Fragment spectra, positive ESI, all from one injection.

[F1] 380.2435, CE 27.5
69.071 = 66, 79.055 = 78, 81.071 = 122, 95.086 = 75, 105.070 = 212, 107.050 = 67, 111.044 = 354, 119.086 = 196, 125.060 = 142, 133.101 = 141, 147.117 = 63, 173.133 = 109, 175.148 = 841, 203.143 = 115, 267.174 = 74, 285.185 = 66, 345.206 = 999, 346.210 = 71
Ion C21H34NO5+, likely [M+NH4]+ of C21H30O5; structure open. Estimated probability 0.99.
Annotated peaks: m/z 69.071 C5H9+ | m/z 79.055 C6H7+ | m/z 81.071 C6H9+ | m/z 95.086 C7H11+ | m/z 105.070 C8H9+ | m/z 107.050 C7H7O+ | m/z 111.044 C6H7O2+ | m/z 119.086 C9H11+ | m/z 125.060 C7H9O2+ | m/z 133.101 C10H13+ | m/z 147.117 C11H15+ | m/z 173.133 C13H17+ | m/z 175.148 C13H19+ | m/z 203.143 C14H19O+ | m/z 267.174 C19H23O+ | m/z 285.185 C19H25O2+ (loss of C2H9NO3) | m/z 345.206 C21H29O4+ (loss of H2O + NH3)

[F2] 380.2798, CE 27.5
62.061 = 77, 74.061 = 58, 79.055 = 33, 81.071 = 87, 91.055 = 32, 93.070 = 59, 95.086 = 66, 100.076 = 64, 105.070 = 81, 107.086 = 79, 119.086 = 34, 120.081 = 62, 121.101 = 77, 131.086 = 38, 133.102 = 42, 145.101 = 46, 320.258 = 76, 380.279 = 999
Ion C22H38NO4+, likely [M+H]+ of C22H37NO4; structure open. Estimated probability 0.73.
Annotated peaks: m/z 62.061 C2H8NO+ | m/z 74.061 C3H8NO+ | m/z 79.055 C6H7+ | m/z 81.071 C6H9+ | m/z 91.055 C7H7+ | m/z 93.070 C7H9+ | m/z 95.086 C7H11+ | m/z 100.076 C5H10NO+ | m/z 105.070 C8H9+ | m/z 107.086 C8H11+ | m/z 119.086 C9H11+ | m/z 120.081 C8H10N+ | m/z 121.101 C9H13+ | m/z 131.086 C10H11+ | m/z 133.102 C10H13+ | m/z 145.101 C11H13+ | m/z 320.258 C20H34NO2+ (loss of C2H4O2) | m/z 380.279 precursor

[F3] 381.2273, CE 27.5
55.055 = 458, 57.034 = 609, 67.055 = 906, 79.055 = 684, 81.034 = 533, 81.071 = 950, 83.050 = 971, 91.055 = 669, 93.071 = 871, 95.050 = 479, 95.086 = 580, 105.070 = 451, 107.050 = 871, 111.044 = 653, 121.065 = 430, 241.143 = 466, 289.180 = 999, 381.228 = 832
Composition C21H33O6+; not identified further. Estimated probability 0.99.
Annotated peaks: m/z 55.055 C4H7+ | m/z 57.034 C3H5O+ | m/z 67.055 C5H7+ | m/z 79.055 C6H7+ | m/z 81.034 C5H5O+ | m/z 81.071 C6H9+ | m/z 83.050 C5H7O+ | m/z 91.055 C7H7+ | m/z 93.071 C7H9+ | m/z 95.050 C6H7O+ | m/z 95.086 C7H11+ | m/z 105.070 C8H9+ | m/z 107.050 C7H7O+ | m/z 111.044 C6H7O2+ | m/z 121.065 C8H9O+ | m/z 241.143 C13H21O4+ | m/z 289.180 C18H25O3+ (loss of C3H8O3) | m/z 381.228 precursor

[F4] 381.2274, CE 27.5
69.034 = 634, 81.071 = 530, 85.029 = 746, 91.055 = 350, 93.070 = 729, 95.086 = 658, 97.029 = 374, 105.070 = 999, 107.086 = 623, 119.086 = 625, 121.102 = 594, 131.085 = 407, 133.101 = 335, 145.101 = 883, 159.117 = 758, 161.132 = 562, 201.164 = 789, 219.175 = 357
Composition C21H33O6+; not identified further. Likely class: Prenol lipids. Estimated probability 1.00.
Annotated peaks: m/z 69.034 C4H5O+ | m/z 81.071 C6H9+ | m/z 85.029 C4H5O2+ | m/z 91.055 C7H7+ | m/z 93.070 C7H9+ | m/z 95.086 C7H11+ | m/z 97.029 C5H5O2+ | m/z 105.070 C8H9+ | m/z 107.086 C8H11+ | m/z 119.086 C9H11+ | m/z 121.102 C9H13+ | m/z 131.085 C10H11+ | m/z 133.101 C10H13+ | m/z 145.101 C11H13+ | m/z 159.117 C12H15+ | m/z 161.132 C12H17+ | m/z 201.164 C15H21+ | m/z 219.175 C15H23O+

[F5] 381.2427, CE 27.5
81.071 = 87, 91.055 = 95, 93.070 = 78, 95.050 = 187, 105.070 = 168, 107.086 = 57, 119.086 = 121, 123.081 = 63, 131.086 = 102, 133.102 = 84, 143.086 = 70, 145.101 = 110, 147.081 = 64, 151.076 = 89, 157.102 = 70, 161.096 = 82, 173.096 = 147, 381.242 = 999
Composition C25H33O3+; not identified further. Estimated probability 0.96.
Annotated peaks: m/z 81.071 C6H9+ | m/z 91.055 C7H7+ | m/z 93.070 C7H9+ | m/z 95.050 C6H7O+ | m/z 105.070 C8H9+ | m/z 107.086 C8H11+ | m/z 119.086 C9H11+ | m/z 123.081 C8H11O+ | m/z 131.086 C10H11+ | m/z 133.102 C10H13+ | m/z 143.086 C11H11+ | m/z 145.101 C11H13+ | m/z 147.081 C10H11O+ | m/z 151.076 C9H11O2+ | m/z 157.102 C12H13+ | m/z 161.096 C11H13O+ | m/z 173.096 C12H13O+ | m/z 381.242 precursor

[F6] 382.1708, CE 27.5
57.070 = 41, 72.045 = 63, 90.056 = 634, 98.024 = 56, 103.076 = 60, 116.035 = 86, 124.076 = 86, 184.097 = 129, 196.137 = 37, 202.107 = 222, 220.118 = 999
Composition C15H28NO10+; not identified further. Likely class: Fatty Acyls. Estimated probability 1.00.
Annotated peaks: m/z 57.070 C4H9+ | m/z 72.045 C3H6NO+ | m/z 90.056 C3H8NO2+ | m/z 98.024 C4H4NO2+ | m/z 103.076 C5H11O2+ | m/z 116.035 C4H6NO3+ | m/z 124.076 C7H10NO+ | m/z 184.097 C9H14NO3+ | m/z 202.107 C9H16NO4+ | m/z 220.118 C9H18NO5+

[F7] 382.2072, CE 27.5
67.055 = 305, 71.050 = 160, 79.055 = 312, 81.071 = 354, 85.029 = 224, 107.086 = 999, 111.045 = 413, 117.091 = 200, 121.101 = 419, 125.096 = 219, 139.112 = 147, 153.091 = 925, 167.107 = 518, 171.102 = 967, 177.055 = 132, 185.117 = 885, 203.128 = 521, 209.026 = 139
Ion C16H32NO9+, likely [M+NH4]+ of C16H28O9; structure open. Estimated probability 0.96.
Annotated peaks: m/z 67.055 C5H7+ | m/z 71.050 C4H7O+ | m/z 79.055 C6H7+ | m/z 81.071 C6H9+ | m/z 85.029 C4H5O2+ | m/z 107.086 C8H11+ | m/z 111.045 C6H7O2+ | m/z 117.091 C6H13O2+ | m/z 121.101 C9H13+ | m/z 125.096 C8H13O+ | m/z 139.112 C9H15O+ | m/z 153.091 C9H13O2+ | m/z 167.107 C10H15O2+ | m/z 171.102 C9H15O3+ | m/z 177.055 C10H9O3+ | m/z 185.117 C10H17O3+ | m/z 203.128 C10H19O4+

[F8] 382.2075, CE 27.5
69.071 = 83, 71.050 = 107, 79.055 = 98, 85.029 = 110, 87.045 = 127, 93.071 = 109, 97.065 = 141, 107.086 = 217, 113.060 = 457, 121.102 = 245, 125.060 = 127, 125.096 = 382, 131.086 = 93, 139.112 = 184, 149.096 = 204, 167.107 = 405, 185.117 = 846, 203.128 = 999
Ion C16H32NO9+, likely [M+NH4]+ of C16H28O9; structure open. Estimated probability 0.99.
Annotated peaks: m/z 69.071 C5H9+ | m/z 71.050 C4H7O+ | m/z 79.055 C6H7+ | m/z 85.029 C4H5O2+ | m/z 87.045 C4H7O2+ | m/z 93.071 C7H9+ | m/z 97.065 C6H9O+ | m/z 107.086 C8H11+ | m/z 113.060 C6H9O2+ | m/z 121.102 C9H13+ | m/z 125.060 C7H9O2+ | m/z 125.096 C8H13O+ | m/z 131.086 C10H11+ | m/z 139.112 C9H15O+ | m/z 149.096 C10H13O+ | m/z 167.107 C10H15O2+ | m/z 185.117 C10H17O3+ | m/z 203.128 C10H19O4+

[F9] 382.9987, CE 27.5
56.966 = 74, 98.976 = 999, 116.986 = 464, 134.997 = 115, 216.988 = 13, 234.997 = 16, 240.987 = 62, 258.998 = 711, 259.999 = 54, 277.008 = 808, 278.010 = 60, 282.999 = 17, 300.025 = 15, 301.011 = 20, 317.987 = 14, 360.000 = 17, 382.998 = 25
No confident match or formula.

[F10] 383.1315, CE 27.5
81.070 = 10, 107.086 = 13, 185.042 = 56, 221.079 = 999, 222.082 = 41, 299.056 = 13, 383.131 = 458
Composition C16H24NaO9+; not identified further. Estimated probability 0.99.
Annotated peaks: m/z 185.042 C6H10NaO5+ | m/z 221.079 C10H14NaO4+ | m/z 383.131 precursor

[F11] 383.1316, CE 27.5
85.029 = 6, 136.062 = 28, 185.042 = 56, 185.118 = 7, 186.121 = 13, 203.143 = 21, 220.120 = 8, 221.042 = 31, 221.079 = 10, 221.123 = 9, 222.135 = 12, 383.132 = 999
Ion C16H24NaO9+, likely [M+Na]+ of C16H24O9; structure open. Estimated probability 0.93.
Annotated peaks: m/z 85.029 C4H5O2+ | m/z 185.042 C6H10NaO5+ | m/z 185.118 C10H17O3+ | m/z 203.143 C14H19O+ | m/z 221.042 C9H10NaO5+ | m/z 221.079 C10H14NaO4+ | m/z 383.132 precursor

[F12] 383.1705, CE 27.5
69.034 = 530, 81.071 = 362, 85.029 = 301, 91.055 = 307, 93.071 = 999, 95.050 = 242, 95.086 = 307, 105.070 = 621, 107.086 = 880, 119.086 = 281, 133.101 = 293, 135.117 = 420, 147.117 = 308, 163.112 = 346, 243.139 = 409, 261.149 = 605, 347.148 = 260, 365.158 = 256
Composition C19H27O8+; not identified further. Estimated probability 0.93.
Annotated peaks: m/z 69.034 C4H5O+ | m/z 81.071 C6H9+ | m/z 85.029 C4H5O2+ | m/z 91.055 C7H7+ | m/z 93.071 C7H9+ | m/z 95.050 C6H7O+ | m/z 95.086 C7H11+ | m/z 105.070 C8H9+ | m/z 107.086 C8H11+ | m/z 119.086 C9H11+ | m/z 133.101 C10H13+ | m/z 135.117 C10H15+ | m/z 147.117 C11H15+ | m/z 163.112 C11H15O+ | m/z 243.139 C16H19O2+ | m/z 261.149 C16H21O3+

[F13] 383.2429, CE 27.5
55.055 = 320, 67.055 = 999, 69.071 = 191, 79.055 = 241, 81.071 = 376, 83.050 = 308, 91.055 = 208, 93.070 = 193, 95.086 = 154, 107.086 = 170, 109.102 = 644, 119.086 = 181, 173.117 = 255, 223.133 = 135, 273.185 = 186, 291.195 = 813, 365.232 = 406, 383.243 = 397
Composition C21H35O6+; not identified further. Estimated probability 1.00.
Annotated peaks: m/z 55.055 C4H7+ | m/z 67.055 C5H7+ | m/z 69.071 C5H9+ | m/z 79.055 C6H7+ | m/z 81.071 C6H9+ | m/z 83.050 C5H7O+ | m/z 91.055 C7H7+ | m/z 93.070 C7H9+ | m/z 95.086 C7H11+ | m/z 107.086 C8H11+ | m/z 109.102 C8H13+ | m/z 119.086 C9H11+ | m/z 173.117 C9H17O3+ | m/z 223.133 C13H19O3+ | m/z 273.185 C18H25O2+ | m/z 291.195 C18H27O3+ (loss of C3H8O3) | m/z 365.232 C21H33O5+ (loss of H2O) | m/z 383.243 precursor

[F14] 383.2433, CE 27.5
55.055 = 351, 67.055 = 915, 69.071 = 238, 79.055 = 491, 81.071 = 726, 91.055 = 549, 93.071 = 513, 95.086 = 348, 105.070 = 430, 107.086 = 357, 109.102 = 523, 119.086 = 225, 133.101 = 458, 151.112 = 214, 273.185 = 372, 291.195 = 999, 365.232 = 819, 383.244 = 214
Composition C21H35O6+; not identified further. Estimated probability 1.00.
Annotated peaks: m/z 55.055 C4H7+ | m/z 67.055 C5H7+ | m/z 69.071 C5H9+ | m/z 79.055 C6H7+ | m/z 81.071 C6H9+ | m/z 91.055 C7H7+ | m/z 93.071 C7H9+ | m/z 95.086 C7H11+ | m/z 105.070 C8H9+ | m/z 107.086 C8H11+ | m/z 109.102 C8H13+ | m/z 119.086 C9H11+ | m/z 133.101 C10H13+ | m/z 151.112 C10H15O+ | m/z 273.185 C18H25O2+ | m/z 291.195 C18H27O3+ (loss of C3H8O3) | m/z 365.232 C21H33O5+ (loss of H2O) | m/z 383.244 precursor

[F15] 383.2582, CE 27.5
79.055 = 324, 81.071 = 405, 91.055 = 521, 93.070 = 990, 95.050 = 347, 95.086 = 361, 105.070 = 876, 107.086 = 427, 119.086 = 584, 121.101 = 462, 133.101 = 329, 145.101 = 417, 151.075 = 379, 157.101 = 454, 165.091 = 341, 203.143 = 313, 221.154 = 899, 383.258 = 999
Ion C25H35O3+, likely [M+H]+ of C25H34O3; structure open. Likely class: Prenol lipids. Estimated probability 0.74.
Possible structures for C25H34O3 [M+H]+ (probability): 5,6-epoxy-3-hydroxy-5,6-dihydro-12'-apo-beta-caroten-12'-al, CC(C=O)=CC=CC=C(C)C=CC=C(C)C=CC12OC1(C)CC(O)CC2(C)C (0.25) | CC(C=O)=CC=CC=C(C)C=CC=C(C)C=C=C1C(C)(C)CC(O)CC1(C)O (0.04) | CC(C=CC=C(C)C=CC1=C(C)C(=O)C(O)CC1(C)C)=CC=CC=C(C)CO (in silico) (0.03) | something else (0.68)
Annotated peaks: m/z 79.055 C6H7+ | m/z 81.071 C6H9+ | m/z 91.055 C7H7+ | m/z 93.070 C7H9+ | m/z 95.050 C6H7O+ | m/z 95.086 C7H11+ | m/z 105.070 C8H9+ | m/z 107.086 C8H11+ | m/z 119.086 C9H11+ | m/z 121.101 C9H13+ | m/z 133.101 C10H13+ | m/z 145.101 C11H13+ | m/z 151.075 C9H11O2+ | m/z 157.101 C12H13+ | m/z 165.091 C10H13O2+ | m/z 203.143 C14H19O+ | m/z 221.154 C14H21O2+ | m/z 383.258 precursor

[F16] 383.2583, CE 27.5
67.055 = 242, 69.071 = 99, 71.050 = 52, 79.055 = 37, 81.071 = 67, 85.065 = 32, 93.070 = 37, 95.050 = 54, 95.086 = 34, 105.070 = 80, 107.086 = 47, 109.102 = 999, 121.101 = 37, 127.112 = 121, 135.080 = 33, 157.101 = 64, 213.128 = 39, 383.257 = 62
Composition C25H35O3+; not identified further. Likely class: Prenol lipids. Estimated probability 1.00.
Annotated peaks: m/z 67.055 C5H7+ | m/z 69.071 C5H9+ | m/z 71.050 C4H7O+ | m/z 81.071 C6H9+ | m/z 95.050 C6H7O+ | m/z 105.070 C8H9+ | m/z 107.086 C8H11+ | m/z 109.102 C8H13+ | m/z 127.112 C8H15O+ | m/z 157.101 C12H13+ | m/z 383.257 precursor

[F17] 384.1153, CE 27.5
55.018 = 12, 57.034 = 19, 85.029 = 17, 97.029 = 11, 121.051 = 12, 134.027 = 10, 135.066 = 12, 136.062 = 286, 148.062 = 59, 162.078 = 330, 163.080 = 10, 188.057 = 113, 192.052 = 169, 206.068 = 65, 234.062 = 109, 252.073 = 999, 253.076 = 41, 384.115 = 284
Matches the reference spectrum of S-N6-succinyladenosine. Formula C14H17N5O8, ion [M+H]+, structure OC1C(O)C(CO)OC1n1cnc2c(NC(CC(=O)O)C(=O)O)ncnc21. (Nucleosides, nucleotides, and analogues > Purine nucleosides).
Annotated peaks: m/z 57.034 C3H5O+ | m/z 85.029 C4H5O2+ | m/z 97.029 C5H5O2+ | m/z 136.062 C5H6N5+ protonated adenine | m/z 148.062 C6H6N5+ | m/z 162.078 C7H8N5+ | m/z 188.057 C8H6N5O+ | m/z 192.052 C7H6N5O2+ | m/z 206.068 C8H8N5O2+ | m/z 234.062 C9H8N5O3+ | m/z 252.073 C9H10N5O4+ (*n1cnc2c(NC(CC(=O)O)C(=O)O)ncnc21) | m/z 384.115 precursor

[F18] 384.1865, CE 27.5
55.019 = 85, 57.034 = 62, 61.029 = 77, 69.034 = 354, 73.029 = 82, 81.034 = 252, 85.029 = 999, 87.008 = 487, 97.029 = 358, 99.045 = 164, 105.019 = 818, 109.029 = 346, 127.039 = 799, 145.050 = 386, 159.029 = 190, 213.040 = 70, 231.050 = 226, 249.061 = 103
Ion C15H30NO10+, likely [M+NH4]+ of C15H26O10; structure open. Likely class: Organooxygen compounds. Estimated probability 0.99.
Possible structures for C15H26O10 [M+NH4]+ (probability): CCCCOCCOC1OC(COC(=O)CC(=O)O)C(O)C(O)C1O (in silico) (0.19) | something else (0.81)
Annotated peaks: m/z 55.019 C3H3O+ | m/z 57.034 C3H5O+ | m/z 61.029 C2H5O2+ | m/z 69.034 C4H5O+ | m/z 73.029 C3H5O2+ | m/z 81.034 C5H5O+ | m/z 85.029 C4H5O2+ | m/z 87.008 C3H3O3+ | m/z 97.029 C5H5O2+ | m/z 99.045 C5H7O2+ | m/z 105.019 C3H5O4+ | m/z 109.029 C6H5O2+ | m/z 127.039 C6H7O3+ | m/z 145.050 C6H9O4+ | m/z 159.029 C6H7O5+

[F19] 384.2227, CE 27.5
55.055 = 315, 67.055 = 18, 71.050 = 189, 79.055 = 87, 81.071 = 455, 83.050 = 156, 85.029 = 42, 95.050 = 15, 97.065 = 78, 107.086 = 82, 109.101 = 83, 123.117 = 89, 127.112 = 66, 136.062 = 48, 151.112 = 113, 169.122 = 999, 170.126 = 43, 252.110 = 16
Ion C16H34NO9+, likely [M+NH4]+ of C16H30O9; structure open. Estimated probability 0.99.
Annotated peaks: m/z 55.055 C4H7+ | m/z 71.050 C4H7O+ | m/z 79.055 C6H7+ | m/z 81.071 C6H9+ | m/z 83.050 C5H7O+ | m/z 85.029 C4H5O2+ | m/z 97.065 C6H9O+ | m/z 107.086 C8H11+ | m/z 109.101 C8H13+ | m/z 123.117 C9H15+ | m/z 127.112 C8H15O+ | m/z 151.112 C10H15O+ | m/z 169.122 C10H17O2+

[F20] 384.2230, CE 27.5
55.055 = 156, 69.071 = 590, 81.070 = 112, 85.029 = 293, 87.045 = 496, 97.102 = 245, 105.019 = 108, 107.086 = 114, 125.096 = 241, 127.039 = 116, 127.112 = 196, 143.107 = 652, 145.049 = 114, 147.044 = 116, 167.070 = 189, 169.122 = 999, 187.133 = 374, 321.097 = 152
Ion C16H34NO9+, likely [M+NH4]+ of C16H30O9; structure open. Estimated probability 0.99.
Annotated peaks: m/z 55.055 C4H7+ | m/z 69.071 C5H9+ | m/z 81.070 C6H9+ | m/z 85.029 C4H5O2+ | m/z 87.045 C4H7O2+ | m/z 97.102 C7H13+ | m/z 105.019 C3H5O4+ | m/z 107.086 C8H11+ | m/z 125.096 C8H13O+ | m/z 127.039 C6H7O3+ | m/z 127.112 C8H15O+ | m/z 143.107 C8H15O2+ | m/z 145.049 C6H9O4+ | m/z 147.044 C9H7O2+ | m/z 167.070 C9H11O3+ | m/z 169.122 C10H17O2+ | m/z 187.133 C10H19O3+

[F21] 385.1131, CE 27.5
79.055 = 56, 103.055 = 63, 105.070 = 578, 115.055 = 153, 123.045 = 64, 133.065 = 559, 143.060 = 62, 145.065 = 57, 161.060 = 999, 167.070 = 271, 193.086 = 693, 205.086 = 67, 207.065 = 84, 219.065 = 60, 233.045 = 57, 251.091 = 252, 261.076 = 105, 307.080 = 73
Ion C17H21O10+, likely [M+H]+ of C17H20O10; structure open. Estimated probability 0.95.
Annotated peaks: m/z 79.055 C6H7+ | m/z 103.055 C8H7+ | m/z 105.070 C8H9+ | m/z 115.055 C9H7+ | m/z 123.045 C7H7O2+ | m/z 133.065 C9H9O+ | m/z 145.065 C10H9O+ | m/z 161.060 C10H9O2+ | m/z 167.070 C9H11O3+ | m/z 193.086 C11H13O3+ | m/z 205.086 C12H13O3+ | m/z 207.065 C11H11O4+ | m/z 219.065 C12H11O4+ | m/z 233.045 C12H9O5+ | m/z 251.091 C13H15O5+ | m/z 261.076 C14H13O5+

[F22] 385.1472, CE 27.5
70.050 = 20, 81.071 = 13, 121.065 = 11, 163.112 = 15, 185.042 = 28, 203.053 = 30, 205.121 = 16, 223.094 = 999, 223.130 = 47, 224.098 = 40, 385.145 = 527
Ion C16H26NaO9+, likely [M+Na]+ of C16H26O9; structure open. Estimated probability 0.99.
Annotated peaks: m/z 223.094 C10H16NaO4+ | m/z 223.130 C11H20NaO3+ | m/z 385.145 precursor

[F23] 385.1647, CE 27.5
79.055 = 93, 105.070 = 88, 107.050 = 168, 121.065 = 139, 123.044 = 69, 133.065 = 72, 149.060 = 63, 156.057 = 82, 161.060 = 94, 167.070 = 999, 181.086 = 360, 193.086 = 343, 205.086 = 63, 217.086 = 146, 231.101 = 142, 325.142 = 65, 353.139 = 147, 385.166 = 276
Composition C22H25O6+; not identified further. Estimated probability 0.93.
Annotated peaks: m/z 79.055 C6H7+ | m/z 105.070 C8H9+ | m/z 107.050 C7H7O+ | m/z 121.065 C8H9O+ | m/z 123.044 C7H7O2+ | m/z 133.065 C9H9O+ | m/z 149.060 C9H9O2+ | m/z 161.060 C10H9O2+ | m/z 167.070 C9H11O3+ | m/z 181.086 C10H13O3+ | m/z 193.086 C11H13O3+ | m/z 205.086 C12H13O3+ | m/z 217.086 C13H13O3+ | m/z 231.101 C14H15O3+ | m/z 353.139 C21H21O5+ (loss of CH4O) | m/z 385.166 precursor

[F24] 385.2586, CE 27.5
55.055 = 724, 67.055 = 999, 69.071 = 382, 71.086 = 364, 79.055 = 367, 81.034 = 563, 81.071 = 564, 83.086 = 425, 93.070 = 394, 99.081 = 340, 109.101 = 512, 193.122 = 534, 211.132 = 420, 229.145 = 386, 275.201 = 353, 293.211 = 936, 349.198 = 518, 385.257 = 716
Composition C21H37O6+; not identified further. Estimated probability 1.00.
Annotated peaks: m/z 55.055 C4H7+ | m/z 67.055 C5H7+ | m/z 69.071 C5H9+ | m/z 71.086 C5H11+ | m/z 79.055 C6H7+ | m/z 81.034 C5H5O+ | m/z 81.071 C6H9+ | m/z 83.086 C6H11+ | m/z 93.070 C7H9+ | m/z 99.081 C6H11O+ | m/z 109.101 C8H13+ | m/z 193.122 C12H17O2+ | m/z 211.132 C12H19O3+ | m/z 229.145 C12H21O4+ | m/z 275.201 C18H27O2+ | m/z 293.211 C18H29O3+ (loss of C3H8O3) | m/z 385.257 precursor

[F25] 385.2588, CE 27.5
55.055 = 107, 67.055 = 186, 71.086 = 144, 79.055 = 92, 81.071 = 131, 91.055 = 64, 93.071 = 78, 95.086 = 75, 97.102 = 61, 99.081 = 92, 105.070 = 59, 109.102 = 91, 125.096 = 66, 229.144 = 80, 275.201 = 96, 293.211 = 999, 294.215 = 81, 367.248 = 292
Composition C21H37O6+; not identified further. Estimated probability 1.00.
Annotated peaks: m/z 55.055 C4H7+ | m/z 67.055 C5H7+ | m/z 71.086 C5H11+ | m/z 79.055 C6H7+ | m/z 81.071 C6H9+ | m/z 91.055 C7H7+ | m/z 93.071 C7H9+ | m/z 95.086 C7H11+ | m/z 97.102 C7H13+ | m/z 99.081 C6H11O+ | m/z 105.070 C8H9+ | m/z 109.102 C8H13+ | m/z 125.096 C8H13O+ | m/z 229.144 C12H21O4+ | m/z 275.201 C18H27O2+ | m/z 293.211 C18H29O3+ (loss of C3H8O3) | m/z 367.248 C21H35O5+ (loss of H2O)

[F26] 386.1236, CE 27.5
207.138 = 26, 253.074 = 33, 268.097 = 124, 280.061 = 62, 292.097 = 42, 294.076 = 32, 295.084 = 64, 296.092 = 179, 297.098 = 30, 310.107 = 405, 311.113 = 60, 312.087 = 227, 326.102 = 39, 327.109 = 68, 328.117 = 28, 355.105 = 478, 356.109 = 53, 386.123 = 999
Ion formula probably C20H20NO7+. Estimated probability 0.83.
Annotated peaks: m/z 268.097 C16H14NO3+ | m/z 280.061 C16H10NO4+ | m/z 292.097 C18H14NO3+ (loss of C2H6O4) | m/z 294.076 C17H12NO4+ (loss of C3H8O3) | m/z 295.084 C17H13NO4+• | m/z 296.092 C17H14NO4+ (loss of C3H6O3) | m/z 310.107 C18H16NO4+ (loss of C2H4O3) | m/z 312.087 C17H14NO5+ (loss of C3H6O2) | m/z 326.102 C18H16NO5+ (loss of C2H4O2) | m/z 355.105 C19H17NO6+• | m/z 386.123 precursor

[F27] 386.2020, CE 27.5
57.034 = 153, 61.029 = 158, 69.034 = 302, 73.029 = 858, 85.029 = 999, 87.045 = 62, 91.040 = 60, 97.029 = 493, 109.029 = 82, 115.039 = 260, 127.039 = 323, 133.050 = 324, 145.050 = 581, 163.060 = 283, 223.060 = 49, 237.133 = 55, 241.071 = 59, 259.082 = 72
Ion C15H32NO10+, likely [M+NH4]+ of C15H28O10; structure open. Estimated probability 0.99.
Annotated peaks: m/z 57.034 C3H5O+ | m/z 61.029 C2H5O2+ | m/z 69.034 C4H5O+ | m/z 73.029 C3H5O2+ | m/z 85.029 C4H5O2+ | m/z 87.045 C4H7O2+ | m/z 91.040 C3H7O3+ | m/z 97.029 C5H5O2+ | m/z 109.029 C6H5O2+ | m/z 115.039 C5H7O3+ | m/z 127.039 C6H7O3+ | m/z 133.050 C5H9O4+ | m/z 145.050 C6H9O4+ | m/z 163.060 C6H11O5+ | m/z 237.133 C10H21O6+

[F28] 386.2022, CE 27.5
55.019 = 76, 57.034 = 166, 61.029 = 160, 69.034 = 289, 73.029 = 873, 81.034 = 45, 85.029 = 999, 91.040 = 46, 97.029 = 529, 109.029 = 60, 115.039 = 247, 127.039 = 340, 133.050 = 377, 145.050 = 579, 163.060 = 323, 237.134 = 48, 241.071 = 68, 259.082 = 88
Ion C15H32NO10+, likely [M+NH4]+ of C15H28O10; structure open. Estimated probability 0.96.
Possible structures for C15H28O10 [M+NH4]+ (probability): CCCCOC1OC(COC2OCC(O)C(O)C2O)C(O)C(O)C1O (in silico) (0.07) | CCC(C)OC1OC(COC2OCC(O)C(O)C2O)C(O)C(O)C1O (in silico) (0.05) | CC(C)COC1OC(COC2OCC(O)C(O)C2O)C(O)C(O)C1O (in silico) (0.04) | something else (0.84)
Annotated peaks: m/z 55.019 C3H3O+ | m/z 57.034 C3H5O+ | m/z 61.029 C2H5O2+ | m/z 69.034 C4H5O+ | m/z 73.029 C3H5O2+ | m/z 81.034 C5H5O+ | m/z 85.029 C4H5O2+ | m/z 91.040 C3H7O3+ | m/z 97.029 C5H5O2+ | m/z 109.029 C6H5O2+ | m/z 115.039 C5H7O3+ | m/z 127.039 C6H7O3+ | m/z 133.050 C5H9O4+ | m/z 145.050 C6H9O4+ | m/z 163.060 C6H11O5+ | m/z 237.134 C10H21O6+

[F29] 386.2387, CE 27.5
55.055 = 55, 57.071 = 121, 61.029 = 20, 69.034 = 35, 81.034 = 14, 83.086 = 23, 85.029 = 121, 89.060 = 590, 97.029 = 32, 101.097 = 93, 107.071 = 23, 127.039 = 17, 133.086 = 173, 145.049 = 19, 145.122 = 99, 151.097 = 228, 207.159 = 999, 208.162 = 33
Ion C16H36NO9+, likely [M+NH4]+ of C16H32O9; structure open. Likely class: Organooxygen compounds. Estimated probability 1.00.
Possible structures for C16H32O9 [M+NH4]+ (probability): CCCCOCCOCCOCCOC1OC(CO)C(O)C(O)C1O (in silico) (0.22) | something else (0.78)
Annotated peaks: m/z 55.055 C4H7+ | m/z 57.071 C4H9+ | m/z 85.029 C4H5O2+ | m/z 89.060 C4H9O2+ | m/z 101.097 C6H13O+ | m/z 133.086 C6H13O3+ | m/z 145.122 C8H17O2+ | m/z 151.097 C6H15O4+ | m/z 207.159 C10H23O4+

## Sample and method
Study organism: Sagittaria trifolia
MS platform: Q Exactive
Project: Reference metabolome of Sagittaria trifolia, several tissues, redundant spectra removed
